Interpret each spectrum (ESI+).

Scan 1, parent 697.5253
146.948 3
146.984 33 C4H4O4P+
164.997 3
184.076 3
226.949 4
280.261 5
474.473 4
492.478 3
514.300 3
514.458 100
515.456 35
516.403 3
516.461 4
638.450 67 C34H66NNaO6P+ (loss of C3H9N)
639.289 4
639.450 21 C33H65N2NaO6P+ (loss of C4H10)
640.458 6
697.522 16 precursor
-> Ion C37H75N2NaO6P+, likely [M+Na]+ of C37H75N2O6P; structure open. It comes off at 479 s.

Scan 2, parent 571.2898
126.028 3
142.938 3
159.119 3
375.215 3
448.327 3
473.246 4
473.322 27 C27H46NaO5+ (loss of H2O4S)
474.331 12
475.314 3
489.312 5
491.335 100 C27H48NaO6+ (loss of SO3)
492.245 4
492.333 30
493.294 4 C26H46NaO5S+ (loss of CH2O4)
493.337 5
516.179 7
534.164 3
554.221 4
-> Ion C27H48NaO9S+, likely [M+Na]+ of C27H48O9S; structure open. Class: Steroids and steroid derivatives. It comes off at 266 s.
Possible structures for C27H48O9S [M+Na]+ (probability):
5beta-scymnol sulfate, CC(CCC(O)C(CO)COS(=O)(=O)O)C1CCC2C3C(O)CC4CC(O)CCC4(C)C3CC(O)C12C, p=30%
something else, p=70%

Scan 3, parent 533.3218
126.025 15
185.135 12 C11H21S+
199.144 14 C10H19N2O2+
208.068 18
209.133 15
211.151 11 C13H23S+
213.166 26 C13H25S+
227.146 20 C13H23OS+
319.243 23
337.252 61
338.254 13
397.309 30 C22H41N2O4+
415.316 42 C22H43N2O5+
416.315 14 C23H46NO3S+
462.264 100 C26H40NO4S+ (loss of H9NO3)
463.269 41
500.216 17
518.223 14
-> Taurocholic acid, CC(CCC(=O)NCCS(=O)(=O)O)C1CCC2C3C(O)CC4CC(O)CCC4(C)C3CC(O)C12C or a close isomer (C26H45NO7S, [M+NH4]+). Class: Steroids and steroid derivatives. It comes off at 257 s.
Possible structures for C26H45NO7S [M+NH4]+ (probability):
Taurocholic acid, CC(CCC(=O)NCCS(=O)(=O)O)C1CCC2C3C(O)CC4CC(O)CCC4(C)C3CC(O)C12C, p=48%
CC(CCC(=O)NCCS(=O)(=O)O)C1CCC2C3(O)CCC4CC(O)CCC4(C)C3CC(O)C12C, p=14%
CC1CC(O)CC2CC(O)C3C(CC(O)C4(C)C(C(C)CCC(=O)NCCS(=O)(=O)O)CCC34)C12, p=9%
CC(CCC(=O)NCCS(=O)(=O)O)C1CCC2(O)C3C(O)CC4CC(O)CCC4(C)C3CCC12C, p=5%
CC(CCC(=O)NCCS(=O)(=O)O)C1CCC2C3CC(O)C4CC(O)CCC4(C)C3CC(O)C12C, p=5%
something else, p=19%

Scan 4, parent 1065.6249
399.324 55 C27H43O2+
400.327 15
401.332 3
417.335 100 C27H45O3+
418.338 30
419.340 5
435.346 7
479.281 16
480.285 5
497.291 34
498.295 10
499.295 3
515.303 7
516.306 2
533.314 7
905.711 4
985.665 5 C54H97O13S+ (loss of SO3)
986.669 3
-> Ion formula C54H97O16S2+; adduct and structure open. Class: Steroids and steroid derivatives. It comes off at 285 s.
Possible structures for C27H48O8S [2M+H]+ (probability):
5b-Cyprinol sulfate, CC(CCCC(CO)COS(=O)(=O)O)C1CCC2C3C(O)CC4CC(O)CCC4(C)C3CC(O)C12C, p=24%
CC(CCCC(CO)COS(=O)(=O)O)C1CCC2C3C(O)CC4CC(O)CCC4(C)C3C(O)CC12C, p=7%
CC(CCCC(C)(O)COS(=O)(=O)O)C1CCC2C3C(O)CC4CC(O)CCC4(C)C3CC(O)C12C, p=3%
something else, p=66%

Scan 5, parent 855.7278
97.106 5
108.097 5
146.988 12
160.005 5
163.025 7 C4H8N2O3P+
184.075 100 C12H10NO+
185.079 13
200.960 6
226.955 7
264.276 6
283.019 9
449.774 5
573.395 5
577.530 13
672.623 13 C44H82NO3+
673.619 7
796.595 7
796.619 8
-> sphingomyelin; SM 45:2;O2; C50H99N2O6P; [M+H]+. It comes off at 475 s.

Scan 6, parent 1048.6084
462.266 89
463.272 32
480.275 100
481.280 25
482.280 11
498.289 98
499.292 34
500.291 10
516.297 60
517.303 19
520.272 10
538.279 70
539.260 7
539.295 12
984.646 8
1031.595 31 C52H91N2O14S2+ (loss of NH3)
1032.604 15
1033.591 13
-> Ion formula C52H94N3O14S2+; adduct and structure open. Another ion of the same compound would help confirm this. It comes off at 258 s.

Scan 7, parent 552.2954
148.008 6
160.012 10
178.017 100 C5H8NO4S+
179.020 7
180.014 4 C4H6NO7+
397.314 7
398.317 7
415.283 4
415.325 10 C24H47O3S+
416.297 5
471.307 6 C27H44NaO5+ (loss of H3NO2S)
473.329 19
474.324 7
498.269 17
516.179 5
516.272 28
517.260 7
534.281 8 C27H45NNaO6S+ (loss of H2O)
-> Ion C27H47NNaO7S+, likely [M+Na]+ of C27H47NO7S; structure open. Class: Steroids and steroid derivatives. It comes off at 272 s.
Possible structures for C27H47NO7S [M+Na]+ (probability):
CC(CCC(=O)NC(CO)CS(=O)(=O)O)C1CCC2C3CCC4CC(O)CCC4(C)C3CC(O)C12C, p=32%
CC(CCC(=O)NC(CO)CS(=O)(=O)O)C1CCC2C3C(O)CC4CC(O)CCC4(C)C3CCC12C (in silico), p=14%
something else, p=54%

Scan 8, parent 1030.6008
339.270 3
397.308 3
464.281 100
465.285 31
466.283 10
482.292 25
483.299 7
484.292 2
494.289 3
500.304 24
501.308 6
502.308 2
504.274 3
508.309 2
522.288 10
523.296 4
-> Ion formula C56H90KNNaO12+; adduct and structure open. Another ion of the same compound would help confirm this. It comes off at 280 s.

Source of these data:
Source given for the study: animalia
Instrument: maXis
Preparation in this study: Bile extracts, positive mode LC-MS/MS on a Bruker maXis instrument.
Method: positive mode LC-MS/MS, maXis
Material: bile
Project: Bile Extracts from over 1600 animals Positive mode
